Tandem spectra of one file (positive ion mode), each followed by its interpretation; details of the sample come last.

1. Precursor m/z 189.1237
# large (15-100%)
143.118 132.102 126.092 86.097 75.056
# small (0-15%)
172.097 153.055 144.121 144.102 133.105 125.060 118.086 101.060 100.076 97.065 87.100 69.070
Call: C8H17N2O3+; most likely C8H16N2O3 as [M+H]+. No structure assigned. Class: Carboxylic acids and derivatives. Confidence 0.93. Observed at 0.5 min.
Peak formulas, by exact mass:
172.097: C8H14NO3+ (loss of NH3)
144.102: C7H14NO2+ (loss of CH3NO)
143.118: C7H15N2O+ (loss of CH2O2)
132.102: C6H14NO2+ (loss of C2H3NO)
126.092: C7H12NO+ (loss of CH5NO2)
100.076: C5H10NO+ (loss of C3H7NO2)
86.097: C5H12N+ (loss of C3H5NO3)
75.056: C2H7N2O+ (loss of C6H10O2)
69.070: C5H9+ (loss of C3H8N2O3)
Chance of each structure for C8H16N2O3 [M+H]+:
Gly-Ile, CCC(C)C(NC(=O)CN)C(=O)O, p=15%
Gly-Leu, CC(C)CC(NC(=O)CN)C(=O)O, p=12%
other, p=73%

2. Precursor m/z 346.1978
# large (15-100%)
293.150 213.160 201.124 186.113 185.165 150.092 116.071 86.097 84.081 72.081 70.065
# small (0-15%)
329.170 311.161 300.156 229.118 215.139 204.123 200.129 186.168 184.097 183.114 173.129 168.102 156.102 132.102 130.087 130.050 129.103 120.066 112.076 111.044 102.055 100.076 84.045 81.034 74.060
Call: C15H28N3O6+; most likely C15H27N3O6 as [M+H]+. No structure assigned. Class: Polypeptides. Confidence 0.96. Observed at 0.6 min.
Peak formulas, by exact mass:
329.170: C15H25N2O6+ (loss of NH3)
311.161: C15H23N2O5+ (loss of H2O + NH3)
300.156: C13H22N3O5+ (loss of C2H6O)
293.150: C15H21N2O4+ (loss of 2 H2O + NH3)
229.118: C10H17N2O4+ (loss of C5H11NO2)
215.139: C10H19N2O3+ (loss of C5H9NO3)
213.160: C11H21N2O2+ (loss of C4H7NO4)
204.123: C9H18NO4+ (loss of C6H10N2O2)
201.124: C9H17N2O3+ (loss of C6H11NO3)
200.129: C10H18NO3+ (loss of C5H10N2O3)
186.113: C9H16NO3+ (loss of C6H12N2O3)
185.165: C10H21N2O+ (loss of C5H7NO5)
184.097: C9H14NO3+ (loss of C6H14N2O3)
183.114: C9H15N2O2+ (loss of C6H13NO4)
173.129: C8H17N2O2+ (loss of C7H11NO4)
168.102: C9H14NO2+ (loss of C6H14N2O4)
156.102: C8H14NO2+ (loss of C7H14N2O4)
150.092: C9H12NO+ (loss of C6H16N2O5)
132.102: C6H14NO2+
130.087: C6H12NO2+
130.050: C5H8NO3+
129.103: C6H13N2O+
120.066: C4H10NO3+
116.071: C5H10NO2+
112.076: C6H10NO+
111.044: C6H7O2+
102.055: C4H8NO2+
100.076: C5H10NO+
86.097: C5H12N+
84.081: C5H10N+
84.045: C4H6NO+
81.034: C5H5O+
74.060: C3H8NO+
72.081: C4H10N+
70.065: C4H8N+
Chance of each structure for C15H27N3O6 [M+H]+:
Val-Leu-Asp, CC(C)CC(NC(=O)C(N)C(C)C)C(=O)NC(CC(=O)O)C(=O)O, p=7%
Val-Ile-Asp, CCC(C)C(NC(=O)C(N)C(C)C)C(=O)NC(CC(=O)O)C(=O)O, p=4%
other, p=89%

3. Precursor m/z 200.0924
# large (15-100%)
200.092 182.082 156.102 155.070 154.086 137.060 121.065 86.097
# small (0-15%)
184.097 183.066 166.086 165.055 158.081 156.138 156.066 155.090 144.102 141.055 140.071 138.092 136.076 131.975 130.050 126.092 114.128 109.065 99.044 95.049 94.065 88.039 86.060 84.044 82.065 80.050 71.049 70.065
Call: Ion formula C9H14NO4+; adduct and structure open. Confidence 0.99. Observed at 0.6 min.
Peak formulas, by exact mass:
200.092: C9H14NO4+ precursor
183.066: C9H11O4+ (loss of NH3)
182.082: C9H12NO3+ (loss of H2O)
165.055: C9H9O3+ (loss of H2O + NH3)
158.081: C7H12NO3+ (loss of C2H2O)
156.102: C8H14NO2+ (loss of CO2)
156.066: C7H10NO3+ (loss of C2H4O)
155.070: C8H11O3+ (loss of CH3NO)
154.086: C8H12NO2+ (loss of CH2O2)
144.102: C7H14NO2+ (loss of C2O2)
141.055: C7H9O3+ (loss of C2H5NO)
140.071: C7H10NO2+ (loss of C2H4O2)
138.092: C8H12NO+ (loss of CH2O3)
137.060: C8H9O2+ (loss of CH5NO2)
136.076: C8H10NO+ (loss of CH2O2 + H2O)
130.050: C5H8NO3+ (loss of C4H6O)
126.092: C7H12NO+ (loss of C2H2O3)
121.065: C8H9O+ (loss of CH5NO3)
109.065: C7H9O+ (loss of C2H5NO3)
99.044: C5H7O2+ (loss of C4H7NO2)
95.049: C6H7O+ (loss of C3H7NO3)
94.065: C6H8N+ (loss of C3H6O4)
88.039: C3H6NO2+ (loss of C6H8O2)
86.097: C5H12N+ (loss of C4H2O4)
86.060: C4H8NO+ (loss of C5H6O3)
84.044: C4H6NO+ (loss of C5H8O3)
82.065: C5H8N+ (loss of C4H6O4)
80.050: C5H6N+ (loss of C4H8O4)
71.049: C4H7O+ (loss of C5H7NO3)
70.065: C4H8N+ (loss of C5H6O4)

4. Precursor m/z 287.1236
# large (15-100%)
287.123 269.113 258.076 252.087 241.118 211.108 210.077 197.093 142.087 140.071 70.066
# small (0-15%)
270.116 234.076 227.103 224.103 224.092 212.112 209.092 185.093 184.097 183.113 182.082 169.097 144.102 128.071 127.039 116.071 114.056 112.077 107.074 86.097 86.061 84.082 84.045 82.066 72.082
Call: C12H19N2O6+; most likely C12H18N2O6 as [M+H]+. No structure assigned. Confidence 0.77. Observed at 0.4 min.
Peak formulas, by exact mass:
287.123: C12H19N2O6+ precursor
269.113: C12H17N2O5+ (loss of H2O)
252.087: C12H14NO5+ (loss of H2O + NH3)
241.118: C11H17N2O4+ (loss of CH2O2)
234.076: C12H12NO4+ (loss of 2 H2O + NH3)
227.103: C10H15N2O4+ (loss of C2H4O2)
224.092: C11H14NO4+ (loss of CH5NO2)
211.108: C10H15N2O3+ (loss of C2H4O3)
210.077: C10H12NO4+ (loss of C2H7NO2)
209.092: C10H13N2O3+ (loss of C2H6O3)
197.093: C9H13N2O3+ (loss of C3H6O3)
185.093: C8H13N2O3+ (loss of C4H6O3)
184.097: C9H14NO3+ (loss of C3H5NO3)
183.113: C9H15N2O2+ (loss of C3H4O4)
182.082: C9H12NO3+ (loss of C3H7NO3)
169.097: C8H13N2O2+ (loss of C4H6O4)
144.102: C7H14NO2+ (loss of C5H5NO4)
142.087: C7H12NO2+ (loss of C5H7NO4)
140.071: C7H10NO2+ (loss of C5H9NO4)
128.071: C6H10NO2+ (loss of C6H9NO4)
127.039: C6H7O3+ (loss of C6H12N2O3)
116.071: C5H10NO2+ (loss of C7H9NO4)
114.056: C5H8NO2+ (loss of C7H11NO4)
112.077: C6H10NO+ (loss of C6H9NO5)
86.097: C5H12N+
86.061: C4H8NO+
84.082: C5H10N+
84.045: C4H6NO+
82.066: C5H8N+
72.082: C4H10N+
70.066: C4H8N+

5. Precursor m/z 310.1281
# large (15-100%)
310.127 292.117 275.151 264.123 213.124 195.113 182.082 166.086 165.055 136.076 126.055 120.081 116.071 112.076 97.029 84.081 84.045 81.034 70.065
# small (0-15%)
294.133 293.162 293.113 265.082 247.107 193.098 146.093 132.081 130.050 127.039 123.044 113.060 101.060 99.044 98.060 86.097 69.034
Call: Ion formula C15H20NO6+; adduct and structure open. Class: Carboxylic acids and derivatives. Confidence 0.99. Observed at 0.6 min.
Peak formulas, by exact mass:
310.127: C15H20NO6+ precursor
264.123: C14H18NO4+ (loss of CH2O2)
182.082: C9H12NO3+ (loss of C6H8O3)
166.086: C9H12NO2+ (loss of C6H8O4)
165.055: C9H9O3+ (loss of C6H11NO3)
136.076: C8H10NO+ (loss of C7H10O5)
132.081: C9H10N+ (loss of C6H10O6)
130.050: C5H8NO3+ (loss of C10H12O3)
127.039: C6H7O3+ (loss of C9H13NO3)
126.055: C6H8NO2+ (loss of C9H12O4)
123.044: C7H7O2+ (loss of C8H13NO4)
120.081: C8H10N+ (loss of C7H10O6)
116.071: C5H10NO2+ (loss of C10H10O4)
113.060: C6H9O2+ (loss of C9H11NO4)
112.076: C6H10NO+ (loss of C9H10O5)
101.060: C5H9O2+
99.044: C5H7O2+
98.060: C5H8NO+
97.029: C5H5O2+
86.097: C5H12N+
84.081: C5H10N+
84.045: C4H6NO+
81.034: C5H5O+
70.065: C4H8N+
69.034: C4H5O+

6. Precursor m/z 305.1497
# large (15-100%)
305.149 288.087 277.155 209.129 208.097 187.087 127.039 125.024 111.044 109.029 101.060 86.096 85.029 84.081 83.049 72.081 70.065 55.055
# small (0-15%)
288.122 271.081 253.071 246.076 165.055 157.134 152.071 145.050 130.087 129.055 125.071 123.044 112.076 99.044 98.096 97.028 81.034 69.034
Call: Formula C16H20N2O4 ([M+H]+), rings plus double bonds: 8. No structure assigned. Observed at 0.6 min.
Peak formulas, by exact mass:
305.149: C16H21N2O4+ precursor
277.155: C15H21N2O3+ (loss of CO)
246.076: C13H12NO4+ (loss of C3H9N)
209.129: C11H17N2O2+ (loss of C5H4O2)
208.097: C11H14NO3+ (loss of C5H7NO)
187.087: C11H11N2O+ (loss of C5H10O3)
165.055: C9H9O3+ (loss of C7H12N2O)
157.134: C8H17N2O+ (loss of C8H4O3)
152.071: C8H10NO2+ (loss of C8H11NO2)
145.050: C6H9O4+ (loss of C10H12N2)
130.087: C6H12NO2+ (loss of C10H9NO2)
129.055: C6H9O3+ (loss of C10H12N2O)
127.039: C6H7O3+ (loss of C10H14N2O)
125.071: C6H9N2O+ (loss of C10H12O3)
125.024: C6H5O3+ (loss of C10H16N2O)
123.044: C7H7O2+ (loss of C9H14N2O2)
112.076: C6H10NO+ (loss of C10H11NO3)
111.044: C6H7O2+ (loss of C10H14N2O2)
109.029: C6H5O2+ (loss of C10H16N2O2)
101.060: C5H9O2+
99.044: C5H7O2+
98.096: C6H12N+
97.028: C5H5O2+
86.096: C5H12N+
85.029: C4H5O2+
84.081: C5H10N+
83.049: C5H7O+
81.034: C5H5O+
72.081: C4H10N+
70.065: C4H8N+
69.034: C4H5O+
55.055: C4H7+

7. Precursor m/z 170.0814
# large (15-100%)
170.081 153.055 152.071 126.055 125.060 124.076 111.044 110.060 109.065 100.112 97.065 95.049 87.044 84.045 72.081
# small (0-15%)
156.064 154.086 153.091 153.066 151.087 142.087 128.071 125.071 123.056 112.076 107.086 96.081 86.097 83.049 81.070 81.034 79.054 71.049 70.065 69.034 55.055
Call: Ion formula C8H12NO3+; adduct and structure open. Confidence 0.99. Observed at 0.4 min.
Peak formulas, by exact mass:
170.081: C8H12NO3+ precursor
153.055: C8H9O3+ (loss of NH3)
152.071: C8H10NO2+ (loss of H2O)
142.087: C7H12NO2+ (loss of CO)
128.071: C6H10NO2+ (loss of C2H2O)
126.055: C6H8NO2+ (loss of C2H4O)
125.060: C7H9O2+ (loss of CH3NO)
124.076: C7H10NO+ (loss of CH2O2)
112.076: C6H10NO+ (loss of C2H2O2)
111.044: C6H7O2+ (loss of C2H5NO)
110.060: C6H8NO+ (loss of C2H4O2)
109.065: C7H9O+ (loss of CH3NO2)
97.065: C6H9O+ (loss of C2H3NO2)
96.081: C6H10N+ (loss of C2H2O3)
95.049: C6H7O+ (loss of C2H5NO2)
87.044: C4H7O2+ (loss of C4H5NO)
86.097: C5H12N+ (loss of C3O3)
84.045: C4H6NO+ (loss of C4H6O2)
83.049: C5H7O+ (loss of C3H5NO2)
81.070: C6H9+ (loss of C2H3NO3)
81.034: C5H5O+ (loss of C3H7NO2)
79.054: C6H7+ (loss of C2H5NO3)
72.081: C4H10N+ (loss of C4H2O3)
71.049: C4H7O+ (loss of C4H5NO2)
70.065: C4H8N+ (loss of C4H4O3)
69.034: C4H5O+ (loss of C4H7NO2)
55.055: C4H7+ (loss of C4H5NO3)

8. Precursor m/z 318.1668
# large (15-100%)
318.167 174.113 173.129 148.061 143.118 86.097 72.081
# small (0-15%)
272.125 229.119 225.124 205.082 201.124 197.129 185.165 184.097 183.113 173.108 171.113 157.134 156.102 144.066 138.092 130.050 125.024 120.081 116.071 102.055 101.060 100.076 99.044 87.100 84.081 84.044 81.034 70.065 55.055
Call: C13H24N3O6+; most likely C13H23N3O6 as [M+H]+. No structure assigned. Confidence 0.98. Observed at 0.5 min.
Peak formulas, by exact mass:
318.167: C13H24N3O6+ precursor
272.125: C11H18N3O5+ (loss of C2H6O)
229.119: C10H17N2O4+ (loss of C3H7NO2)
225.124: C11H17N2O3+ (loss of C2H7NO3)
205.082: C7H13N2O5+ (loss of C6H11NO)
201.124: C9H17N2O3+ (loss of C4H7NO3)
197.129: C10H17N2O2+ (loss of C3H7NO4)
185.165: C10H21N2O+ (loss of C3H3NO5)
184.097: C9H14NO3+ (loss of C4H10N2O3)
183.113: C9H15N2O2+ (loss of C4H9NO4)
174.113: C8H16NO3+ (loss of C5H8N2O3)
173.129: C8H17N2O2+ (loss of C5H7NO4)
173.108: C11H13N2+ (loss of C2H11NO6)
171.113: C8H15N2O2+ (loss of C5H9NO4)
157.134: C8H17N2O+ (loss of C5H7NO5)
156.102: C8H14NO2+ (loss of C5H10N2O4)
148.061: C5H10NO4+ (loss of C8H14N2O2)
144.066: C6H10NO3+ (loss of C7H14N2O3)
143.118: C7H15N2O+ (loss of C6H9NO5)
138.092: C8H12NO+ (loss of C5H12N2O5)
130.050: C5H8NO3+ (loss of C8H16N2O3)
125.024: C6H5O3+ (loss of C7H19N3O3)
120.081: C8H10N+ (loss of C5H14N2O6)
116.071: C5H10NO2+
102.055: C4H8NO2+
101.060: C5H9O2+
100.076: C5H10NO+
99.044: C5H7O2+
86.097: C5H12N+
84.081: C5H10N+
84.044: C4H6NO+
81.034: C5H5O+
72.081: C4H10N+
70.065: C4H8N+
55.055: C4H7+

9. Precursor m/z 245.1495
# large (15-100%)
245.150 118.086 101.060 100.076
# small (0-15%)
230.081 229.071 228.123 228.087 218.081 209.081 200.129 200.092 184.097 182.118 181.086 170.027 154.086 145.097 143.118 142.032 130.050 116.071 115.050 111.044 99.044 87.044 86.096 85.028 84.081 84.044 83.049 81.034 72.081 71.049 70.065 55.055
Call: Ion formula C11H21N2O4+; adduct and structure open. Class: Carboxylic acids and derivatives. Confidence 0.99. Observed at 0.5 min.
Peak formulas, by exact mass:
245.150: C11H21N2O4+ precursor
228.123: C11H18NO4+ (loss of NH3)
200.129: C10H18NO3+ (loss of CH3NO)
200.092: C9H14NO4+ (loss of C2H7N)
184.097: C9H14NO3+ (loss of C2H7NO)
182.118: C10H16NO2+ (loss of CH5NO2)
181.086: C10H13O3+ (loss of CH8N2O)
154.086: C8H12NO2+ (loss of C3H9NO2)
145.097: C6H13N2O2+ (loss of C5H8O2)
143.118: C7H15N2O+ (loss of C4H6O3)
130.050: C5H8NO3+ (loss of C6H13NO)
118.086: C5H12NO2+ (loss of C6H9NO2)
116.071: C5H10NO2+ (loss of C6H11NO2)
115.050: C4H7N2O2+ (loss of C7H14O2)
111.044: C6H7O2+ (loss of C5H14N2O2)
101.060: C5H9O2+ (loss of C6H12N2O2)
100.076: C5H10NO+ (loss of C6H11NO3)
99.044: C5H7O2+ (loss of C6H14N2O2)
87.044: C4H7O2+ (loss of C7H14N2O2)
86.096: C5H12N+ (loss of C6H9NO4)
85.028: C4H5O2+ (loss of C7H16N2O2)
84.081: C5H10N+ (loss of C6H11NO4)
84.044: C4H6NO+ (loss of C7H15NO3)
83.049: C5H7O+ (loss of C6H14N2O3)
81.034: C5H5O+ (loss of C6H16N2O3)
72.081: C4H10N+ (loss of C7H11NO4)
71.049: C4H7O+ (loss of C7H14N2O3)
70.065: C4H8N+ (loss of C7H13NO4)
55.055: C4H7+ (loss of C7H14N2O4)

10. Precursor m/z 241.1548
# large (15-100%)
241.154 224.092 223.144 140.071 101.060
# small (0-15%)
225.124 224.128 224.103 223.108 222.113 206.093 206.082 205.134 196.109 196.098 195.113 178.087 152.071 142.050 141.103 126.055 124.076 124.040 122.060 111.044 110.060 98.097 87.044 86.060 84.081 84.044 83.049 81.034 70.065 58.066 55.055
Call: Ion formula C12H21N2O3+; adduct and structure open. Confidence 0.98. Observed at 0.4 min.
Peak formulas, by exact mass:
241.154: C12H21N2O3+ precursor
225.124: C11H17N2O3+ (loss of CH4)
224.128: C12H18NO3+ (loss of NH3)
223.144: C12H19N2O2+ (loss of H2O)
205.134: C12H17N2O+ (loss of 2 H2O)
196.098: C10H14NO3+ (loss of C2H7N)
195.113: C10H15N2O2+ (loss of C2H6O)
178.087: C10H12NO2+ (loss of C2H9NO)
152.071: C8H10NO2+ (loss of C4H11NO)
142.050: C6H8NO3+ (loss of C6H13N)
141.103: C7H13N2O+ (loss of C5H8O2)
140.071: C7H10NO2+ (loss of C5H11NO)
126.055: C6H8NO2+ (loss of C6H13NO)
124.076: C7H10NO+ (loss of C5H11NO2)
124.040: C6H6NO2+ (loss of C6H15NO)
122.060: C7H8NO+ (loss of C5H13NO2)
111.044: C6H7O2+ (loss of C6H14N2O)
110.060: C6H8NO+ (loss of C6H13NO2)
101.060: C5H9O2+ (loss of C7H12N2O)
98.097: C6H12N+ (loss of C6H9NO3)
87.044: C4H7O2+ (loss of C8H14N2O)
86.060: C4H8NO+ (loss of C8H13NO2)
84.081: C5H10N+ (loss of C7H11NO3)
84.044: C4H6NO+ (loss of C8H15NO2)
83.049: C5H7O+ (loss of C7H14N2O2)
81.034: C5H5O+ (loss of C7H16N2O2)
70.065: C4H8N+ (loss of C8H13NO3)
58.066: C3H8N+ (loss of C9H13NO3)
55.055: C4H7+ (loss of C8H14N2O3)

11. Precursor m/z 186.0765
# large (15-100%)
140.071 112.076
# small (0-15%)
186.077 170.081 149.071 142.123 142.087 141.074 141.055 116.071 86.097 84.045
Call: Ion formula C8H12NO4+; adduct and structure open. Confidence 1.00. Observed at 0.4 min.
Peak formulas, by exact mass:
186.077: C8H12NO4+ precursor
141.055: C7H9O3+ (loss of CH3NO)
140.071: C7H10NO2+ (loss of CH2O2)
116.071: C5H10NO2+ (loss of C3H2O2)
112.076: C6H10NO+ (loss of C2H2O3)
84.045: C4H6NO+ (loss of C4H6O3)
Chance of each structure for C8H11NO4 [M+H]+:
1-(2-oxopropanoyl)pyrrolidine-2-carboxylic acid, CC(=O)C(=O)N1CCCC1C(=O)O, p=23%
other, p=77%

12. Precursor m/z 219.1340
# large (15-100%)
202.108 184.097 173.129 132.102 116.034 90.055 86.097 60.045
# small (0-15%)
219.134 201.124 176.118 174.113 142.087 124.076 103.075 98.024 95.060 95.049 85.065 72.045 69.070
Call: C9H19N2O4+; most likely C9H18N2O4 as [M+H]+. No structure assigned. Class: Carboxylic acids and derivatives. Confidence 0.96. Observed at 0.5 min.
Peak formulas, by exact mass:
219.134: C9H19N2O4+ precursor
202.108: C9H16NO4+ (loss of NH3)
184.097: C9H14NO3+ (loss of H2O + NH3)
173.129: C8H17N2O2+ (loss of CH2O2)
142.087: C7H12NO2+ (loss of C2H7NO2)
132.102: C6H14NO2+ (loss of C3H5NO2)
124.076: C7H10NO+ (loss of C2H9NO3)
116.034: C4H6NO3+ (loss of C5H13NO)
103.075: C5H11O2+ (loss of C4H8N2O2)
98.024: C4H4NO2+ (loss of C5H15NO2)
95.049: C6H7O+ (loss of C3H12N2O3)
90.055: C3H8NO2+ (loss of C6H11NO2)
86.097: C5H12N+ (loss of C4H7NO4)
85.065: C5H9O+ (loss of C4H10N2O3)
72.045: C3H6NO+ (loss of C6H13NO3)
60.045: C2H6NO+ (loss of C7H13NO3)
Chance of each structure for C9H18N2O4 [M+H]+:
Pantothenamide, CC(C)(CO)C(O)C(=O)NCCC(N)=O, p=47%
CC(C)(CN)C(O)C(=O)NCCC(=O)O, p=4%
other, p=49%

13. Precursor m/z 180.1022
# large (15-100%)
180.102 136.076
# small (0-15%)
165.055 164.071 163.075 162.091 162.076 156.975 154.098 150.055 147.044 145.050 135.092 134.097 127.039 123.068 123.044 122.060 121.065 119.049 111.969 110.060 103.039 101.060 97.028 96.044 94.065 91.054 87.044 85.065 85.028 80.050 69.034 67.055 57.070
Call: Ion formula C10H14NO2+; adduct and structure open. Confidence 0.98. Observed at 0.4 min.
Peak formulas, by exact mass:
180.102: C10H14NO2+ precursor
164.071: C9H10NO2+ (loss of CH4)
163.075: C10H11O2+ (loss of NH3)
162.091: C10H12NO+ (loss of H2O)
150.055: C8H8NO2+ (loss of C2H6)
136.076: C8H10NO+ (loss of C2H4O)
134.097: C9H12N+ (loss of CH2O2)
123.044: C7H7O2+ (loss of C3H7N)
121.065: C8H9O+ (loss of C2H5NO)
119.049: C8H7O+ (loss of C2H7NO)
101.060: C5H9O2+ (loss of C5H5N)
96.044: C5H6NO+ (loss of C5H8O)
91.054: C7H7+ (loss of C3H7NO2)
87.044: C4H7O2+ (loss of C6H7N)
85.065: C5H9O+ (loss of C5H5NO)
85.028: C4H5O2+ (loss of C6H9N)
80.050: C5H6N+ (loss of C5H8O2)
69.034: C4H5O+ (loss of C6H9NO)
67.055: C5H7+ (loss of C5H7NO2)

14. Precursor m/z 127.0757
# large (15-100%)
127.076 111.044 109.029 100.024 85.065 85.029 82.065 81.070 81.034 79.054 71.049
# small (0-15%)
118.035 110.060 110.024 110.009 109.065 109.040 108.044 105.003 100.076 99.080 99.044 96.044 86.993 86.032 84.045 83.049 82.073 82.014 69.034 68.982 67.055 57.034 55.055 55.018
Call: Ion formula C7H11O2+; adduct and structure open. Confidence 1.00. Observed at 0.6 min.
Peak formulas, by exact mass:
127.076: C7H11O2+ precursor
111.044: C6H7O2+ (loss of CH4)
109.065: C7H9O+ (loss of H2O)
85.065: C5H9O+ (loss of C2H2O)
85.029: C4H5O2+ (loss of C3H6)
83.049: C5H7O+ (loss of C2H4O)
81.070: C6H9+ (loss of CH2O2)
81.034: C5H5O+ (loss of C2H6O)
79.054: C6H7+ (loss of CH4O2)
71.049: C4H7O+ (loss of C3H4O)
69.034: C4H5O+ (loss of C3H6O)
67.055: C5H7+ (loss of C2H4O2)
57.034: C3H5O+ (loss of C4H6O)
55.055: C4H7+ (loss of C3H4O2)
55.018: C3H3O+ (loss of C4H8O)

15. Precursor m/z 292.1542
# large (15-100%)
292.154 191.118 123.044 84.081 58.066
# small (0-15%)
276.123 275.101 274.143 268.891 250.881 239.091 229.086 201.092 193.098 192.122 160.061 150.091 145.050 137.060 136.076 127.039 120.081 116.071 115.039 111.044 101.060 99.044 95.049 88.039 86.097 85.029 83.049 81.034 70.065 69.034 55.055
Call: Ion formula probably C16H22NO4+. Confidence 0.86. Observed at 0.6 min.
Peak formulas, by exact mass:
292.154: C16H22NO4+ precursor
276.123: C15H18NO4+ (loss of CH4)
274.143: C16H20NO3+ (loss of H2O)
229.086: C14H13O3+ (loss of C2H9NO)
201.092: C13H13O2+ (loss of C3H9NO2)
160.061: C6H10NO4+ (loss of C10H12)
150.091: C9H12NO+ (loss of C7H10O3)
145.050: C6H9O4+ (loss of C10H13N)
137.060: C8H9O2+ (loss of C8H13NO2)
136.076: C8H10NO+ (loss of C8H12O3)
127.039: C6H7O3+ (loss of C10H15NO)
123.044: C7H7O2+ (loss of C9H15NO2)
120.081: C8H10N+ (loss of C8H12O4)
116.071: C5H10NO2+ (loss of C11H12O2)
115.039: C5H7O3+ (loss of C11H15NO)
111.044: C6H7O2+ (loss of C10H15NO2)
101.060: C5H9O2+ (loss of C11H13NO2)
99.044: C5H7O2+ (loss of C11H15NO2)
95.049: C6H7O+ (loss of C10H15NO3)
88.039: C3H6NO2+
86.097: C5H12N+
85.029: C4H5O2+
84.081: C5H10N+
83.049: C5H7O+
81.034: C5H5O+
70.065: C4H8N+
69.034: C4H5O+
58.066: C3H8N+
55.055: C4H7+

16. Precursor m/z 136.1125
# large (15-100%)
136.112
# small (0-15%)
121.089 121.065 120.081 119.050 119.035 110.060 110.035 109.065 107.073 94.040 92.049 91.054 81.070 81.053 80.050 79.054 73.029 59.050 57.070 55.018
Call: Ion formula C9H14N+; adduct and structure open. Confidence 0.98. Observed at 0.5 min.
Peak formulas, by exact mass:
136.112: C9H14N+ precursor
121.089: C8H11N+•
120.081: C8H10N+ (loss of CH4)
107.073: C7H9N+•
92.049: C6H6N+ (loss of C3H8)
91.054: C7H7+ (loss of C2H7N)
81.070: C6H9+ (loss of C3H5N)
80.050: C5H6N+ (loss of C4H8)
79.054: C6H7+ (loss of C3H7N)
57.070: C4H9+ (loss of C5H5N)

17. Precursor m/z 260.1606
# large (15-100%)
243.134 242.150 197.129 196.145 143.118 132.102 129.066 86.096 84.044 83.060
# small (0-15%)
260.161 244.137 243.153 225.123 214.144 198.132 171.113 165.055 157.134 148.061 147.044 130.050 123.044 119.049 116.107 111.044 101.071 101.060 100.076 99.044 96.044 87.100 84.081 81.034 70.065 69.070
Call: C11H22N3O4+; most likely C11H21N3O4 as [M+H]+. No structure assigned. Class: Carboxylic acids and derivatives. Confidence 0.99. Observed at 0.5 min.
Peak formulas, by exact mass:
260.161: C11H22N3O4+ precursor
243.134: C11H19N2O4+ (loss of NH3)
242.150: C11H20N3O3+ (loss of H2O)
225.123: C11H17N2O3+ (loss of H2O + NH3)
197.129: C10H17N2O2+ (loss of CH5NO2)
196.145: C10H18N3O+ (loss of CH2O2 + H2O)
157.134: C8H17N2O+ (loss of C3H5NO3)
148.061: C5H10NO4+ (loss of C6H12N2)
143.118: C7H15N2O+ (loss of C4H7NO3)
132.102: C6H14NO2+ (loss of C5H8N2O2)
130.050: C5H8NO3+ (loss of C6H14N2O)
129.066: C5H9N2O2+ (loss of C6H13NO2)
123.044: C7H7O2+ (loss of C4H15N3O2)
111.044: C6H7O2+ (loss of C5H15N3O2)
101.071: C4H9N2O+ (loss of C7H13NO3)
100.076: C5H10NO+ (loss of C6H12N2O3)
99.044: C5H7O2+ (loss of C6H15N3O2)
96.044: C5H6NO+ (loss of C6H16N2O3)
86.096: C5H12N+ (loss of C6H10N2O4)
84.081: C5H10N+ (loss of C6H12N2O4)
84.044: C4H6NO+ (loss of C7H16N2O3)
83.060: C4H7N2+ (loss of C7H15NO4)
81.034: C5H5O+ (loss of C6H17N3O3)
69.070: C5H9+ (loss of C6H13N3O4)
Chance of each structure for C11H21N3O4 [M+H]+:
Gln-Ile, CCC(C)C(NC(=O)C(N)CCC(N)=O)C(=O)O, p=10%
Gln-Leu, CC(C)CC(NC(=O)C(N)CCC(N)=O)C(=O)O, p=6%
other, p=84%

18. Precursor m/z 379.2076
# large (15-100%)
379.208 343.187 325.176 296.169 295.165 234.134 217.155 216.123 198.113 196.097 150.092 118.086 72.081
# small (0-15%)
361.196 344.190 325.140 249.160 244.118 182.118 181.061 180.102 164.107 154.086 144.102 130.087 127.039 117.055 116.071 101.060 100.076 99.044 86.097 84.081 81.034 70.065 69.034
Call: C16H31N2O8+; most likely C16H30N2O8 as [M+H]+. No structure assigned. Class: Carboxylic acids and derivatives. Confidence 0.98. Observed at 0.5 min.
Peak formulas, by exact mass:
379.208: C16H31N2O8+ precursor
361.196: C16H29N2O7+ (loss of H2O)
343.187: C16H27N2O6+ (loss of 2 H2O)
325.176: C16H25N2O5+ (loss of 3 H2O)
295.165: C15H23N2O4+ (loss of CH8O4)
249.160: C14H21N2O2+ (loss of C2H10O6)
244.118: C11H18NO5+ (loss of C5H13NO3)
234.134: C10H20NO5+ (loss of C6H11NO3)
217.155: C10H21N2O3+ (loss of C6H10O5)
216.123: C10H18NO4+ (loss of C6H13NO4)
198.113: C10H16NO3+ (loss of C6H15NO5)
196.097: C10H14NO3+ (loss of C6H17NO5)
182.118: C10H16NO2+ (loss of C6H15NO6)
181.061: C8H9N2O3+ (loss of C8H22O5)
180.102: C10H14NO2+ (loss of C6H17NO6)
164.107: C10H14NO+
154.086: C8H12NO2+
150.092: C9H12NO+
144.102: C7H14NO2+
130.087: C6H12NO2+
127.039: C6H7O3+
118.086: C5H12NO2+
117.055: C5H9O3+
116.071: C5H10NO2+
101.060: C5H9O2+
100.076: C5H10NO+
99.044: C5H7O2+
86.097: C5H12N+
84.081: C5H10N+
81.034: C5H5O+
72.081: C4H10N+
70.065: C4H8N+
69.034: C4H5O+
Chance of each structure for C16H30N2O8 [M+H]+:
CC(C)C(NC(=O)C(NCC(=O)C(O)C(O)C(O)CO)C(C)C)C(=O)O (in silico), p=12%
CC(C)C(NC(=O)C(NCC1(O)OC(CO)C(O)C1O)C(C)C)C(=O)O (in silico), p=4%
other, p=84%

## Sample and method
Organism or sample type: Homo sapiens
MS platform: Q Exactive
Study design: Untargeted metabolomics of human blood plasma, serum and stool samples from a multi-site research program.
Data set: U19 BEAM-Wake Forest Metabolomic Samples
Tags: Serum, Plasma, Fecal
